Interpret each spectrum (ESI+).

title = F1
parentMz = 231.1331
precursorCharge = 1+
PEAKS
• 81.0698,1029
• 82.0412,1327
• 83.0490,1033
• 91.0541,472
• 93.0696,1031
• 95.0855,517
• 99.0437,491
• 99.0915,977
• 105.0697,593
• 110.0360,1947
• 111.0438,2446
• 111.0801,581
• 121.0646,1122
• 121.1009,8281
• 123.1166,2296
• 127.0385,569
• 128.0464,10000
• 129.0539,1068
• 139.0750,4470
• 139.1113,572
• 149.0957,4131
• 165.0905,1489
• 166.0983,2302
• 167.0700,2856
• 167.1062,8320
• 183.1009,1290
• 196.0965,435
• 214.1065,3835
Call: C10H19N2O4+; most likely C10H15NO4 as [M+NH4]+. No structure assigned. Confidence 0.94. RT 2.9 min.
Peaks:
81.0698 C6H9+
83.0490 C5H7O+
91.0541 C7H7+
93.0696 C7H9+
95.0855 C7H11+
99.0437 C5H7O2+
99.0915 C5H11N2+
105.0697 C8H9+
110.0360 C6H6O2+•
111.0438 C6H7O2+
111.0801 C7H11O+
121.0646 C8H9O+
121.1009 C9H13+
123.1166 C9H15+
127.0385 C6H7O3+
129.0539 C6H9O3+
139.0750 C8H11O2+ (loss of C2H8N2O2)
139.1113 C9H15O+ (loss of CH4N2O3)
167.0700 C9H11O3+ (loss of CH8N2O)
196.0965 C10H14NO3+ (loss of H2O + NH3)
214.1065 C10H16NO4+ (loss of NH3)

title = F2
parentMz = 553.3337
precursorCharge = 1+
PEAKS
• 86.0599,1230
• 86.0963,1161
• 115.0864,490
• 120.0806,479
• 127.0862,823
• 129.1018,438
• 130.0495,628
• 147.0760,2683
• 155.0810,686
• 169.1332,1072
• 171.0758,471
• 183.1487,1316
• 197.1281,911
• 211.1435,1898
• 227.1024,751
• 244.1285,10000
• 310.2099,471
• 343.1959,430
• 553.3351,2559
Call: C26H45N6O7+; most likely C26H44N6O7 as [M+H]+. No structure assigned. Confidence 0.91. RT 1.9 min.
Peaks:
86.0599 C4H8NO+
86.0963 C5H12N+
115.0864 C5H11N2O+
120.0806 C8H10N+
127.0862 C6H11N2O+
129.1018 C6H13N2O+
130.0495 C5H8NO3+
147.0760 C5H11N2O3+
155.0810 C7H11N2O2+
169.1332 C9H17N2O+
171.0758 C7H11N2O3+
183.1487 C10H19N2O+
197.1281 C10H17N2O2+
211.1435 C11H19N2O2+
244.1285 C10H18N3O4+
343.1959 C15H27N4O5+
553.3351 C26H45N6O7+ (precursor)
Chance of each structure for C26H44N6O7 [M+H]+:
54% CC(C)CC(N)C(=O)N1CCCC1C(=O)NC(C(=O)N1CCCC1C(=O)NC(CCC(N)=O)C(=O)O)C(C)C
46% other

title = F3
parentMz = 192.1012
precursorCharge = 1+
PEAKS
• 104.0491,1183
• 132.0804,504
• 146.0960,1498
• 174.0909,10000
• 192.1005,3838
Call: Ion formula C11H14NO2+; adduct and structure open. Confidence 1.00. RT 2.4 min.
Peaks:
104.0491 C7H6N+ (loss of C4H8O2)
132.0804 C9H10N+ (loss of C2H4O2)
146.0960 C10H12N+ (loss of CH2O2)
174.0909 C11H12NO+ (loss of H2O)
192.1005 C11H14NO2+ (precursor)

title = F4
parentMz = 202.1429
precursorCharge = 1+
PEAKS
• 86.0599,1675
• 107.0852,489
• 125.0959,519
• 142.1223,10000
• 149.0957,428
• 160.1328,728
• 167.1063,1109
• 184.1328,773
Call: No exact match. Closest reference: Imagabalin, CCCC(C)CC(N)CC(=O)O ([M+H]+ 174.1489), shifted by +27.9949 (+CO). That gives C10H19NO3 ([M+H]+). The link is tentative. RT 2.4 min.
Peaks:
125.0959 C8H13O+ (loss of C2H7NO2)
142.1223 C8H16NO+ (loss of C2H4O2)
149.0957 C10H13O+ (loss of 2 H2O + NH3)
167.1063 C10H15O2+ (loss of H2O + NH3)

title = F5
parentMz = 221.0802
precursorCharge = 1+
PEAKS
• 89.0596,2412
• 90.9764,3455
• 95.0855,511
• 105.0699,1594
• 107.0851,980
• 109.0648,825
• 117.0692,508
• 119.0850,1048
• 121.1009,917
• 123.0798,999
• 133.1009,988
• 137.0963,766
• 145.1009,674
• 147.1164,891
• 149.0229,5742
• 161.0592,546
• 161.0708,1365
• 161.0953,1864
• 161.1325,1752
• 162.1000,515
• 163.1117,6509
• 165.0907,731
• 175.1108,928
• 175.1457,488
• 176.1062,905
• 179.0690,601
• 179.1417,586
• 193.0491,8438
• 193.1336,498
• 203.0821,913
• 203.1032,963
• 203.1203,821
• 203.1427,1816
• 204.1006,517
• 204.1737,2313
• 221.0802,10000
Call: Ion formula C12H13O4+; adduct and structure open. Confidence 0.90. RT 2.9 min.
Peaks:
89.0596 C4H9O2+
105.0699 C8H9+
107.0851 C8H11+
109.0648 C7H9O+
117.0692 C9H9+
119.0850 C9H11+
121.1009 C9H13+ (loss of C3O4)
123.0798 C8H11O+ (loss of C4H2O3)
133.1009 C10H13+ (loss of C2O4)
137.0963 C9H13O+ (loss of C3O3)
149.0229 C8H5O3+ (loss of C4H8O)
161.0592 C10H9O2+ (loss of C2H4O2)
165.0907 C10H13O2+ (loss of C2O2)
179.0690 C10H11O3+ (loss of C2H2O)
193.0491 C10H9O4+ (loss of C2H4)
221.0802 C12H13O4+ (precursor)

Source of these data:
Sample origin: Homo sapiens
Acquired on: Q Exactive
Preparation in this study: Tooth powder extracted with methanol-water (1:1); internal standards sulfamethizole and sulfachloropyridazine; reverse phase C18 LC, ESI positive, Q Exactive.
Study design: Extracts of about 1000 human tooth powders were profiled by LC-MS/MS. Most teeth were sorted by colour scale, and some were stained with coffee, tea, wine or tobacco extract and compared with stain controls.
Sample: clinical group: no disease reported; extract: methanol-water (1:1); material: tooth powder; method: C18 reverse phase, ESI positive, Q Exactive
Data set: phase2 1000 teeth
Repository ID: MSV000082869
